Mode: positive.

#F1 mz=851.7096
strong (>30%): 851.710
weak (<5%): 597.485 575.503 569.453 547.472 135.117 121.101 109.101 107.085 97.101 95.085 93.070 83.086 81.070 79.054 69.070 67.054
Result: Likely formula C53H96O6 ([M+Na]+, ion C53H96NaO6+).
Peak formulas, by exact mass: 851.710: C53H96NaO6+ (precursor); 597.485: C37H66NaO4+; 575.503: C37H67O4+; 569.453: C35H62NaO4+; 547.472: C35H63O4+; 135.117: C10H15+; 121.101: C9H13+; 109.101: C8H13+; 107.085: C8H11+; 97.101: C7H13+; 95.085: C7H11+; 93.070: C7H9+; 83.086: C6H11+; 81.070: C6H9+; 79.054: C6H7+; 69.070: C5H9+; 67.054: C5H7+

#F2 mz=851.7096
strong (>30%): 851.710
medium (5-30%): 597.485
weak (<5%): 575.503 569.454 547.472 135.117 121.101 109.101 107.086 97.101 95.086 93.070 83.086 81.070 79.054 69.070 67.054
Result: Likely formula C53H96O6 ([M+Na]+, ion C53H96NaO6+). Class: Glycerolipids.
Peak formulas, by exact mass: 851.710: C53H96NaO6+ (precursor); 597.485: C37H66NaO4+; 575.503: C37H67O4+; 569.454: C35H62NaO4+; 547.472: C35H63O4+; 135.117: C10H15+; 121.101: C9H13+; 109.101: C8H13+; 107.086: C8H11+; 97.101: C7H13+; 95.086: C7H11+; 93.070: C7H9+; 83.086: C6H11+; 81.070: C6H9+; 79.054: C6H7+; 69.070: C5H9+; 67.054: C5H7+

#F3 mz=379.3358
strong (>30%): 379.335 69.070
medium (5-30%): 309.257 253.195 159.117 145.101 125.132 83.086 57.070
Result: The ion is C28H43+. Class: Steroids and steroid derivatives.
Peak formulas, by exact mass: 379.335: C28H43+ (precursor); 309.257: C23H33+ (loss of C5H10); 253.195: C19H25+; 159.117: C12H15+; 145.101: C11H13+; 125.132: C9H17+; 83.086: C6H11+; 69.070: C5H9+; 57.070: C4H9+

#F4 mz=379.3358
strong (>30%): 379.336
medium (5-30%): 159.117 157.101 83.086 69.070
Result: The ion is C28H43+.
Structure candidates, most likely first: Ergosterol, CC(C)C(C)C=CC(C)C1CCC2C3=CC=C4CC(O)CCC4(C)C3CCC21C as [M+H-H2O]+ 0.13; Cc1c2c(cc3c1CCC1(C)C3CCC1C(C)CCC(C)C(C)C)CCC=C2 as [M+H]+ 0.05; none of these 0.82
Peak formulas, by exact mass: 379.336: C28H43+ (precursor); 159.117: C12H15+; 157.101: C12H13+; 83.086: C6H11+; 69.070: C5H9+

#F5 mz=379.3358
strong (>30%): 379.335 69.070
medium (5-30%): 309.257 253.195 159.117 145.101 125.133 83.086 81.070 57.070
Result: The ion is C28H43+. Class: Steroids and steroid derivatives.
Peak formulas, by exact mass: 379.335: C28H43+ (precursor); 309.257: C23H33+ (loss of C5H10); 253.195: C19H25+; 159.117: C12H15+; 145.101: C11H13+; 125.133: C9H17+; 83.086: C6H11+; 81.070: C6H9+; 69.070: C5H9+; 57.070: C4H9+
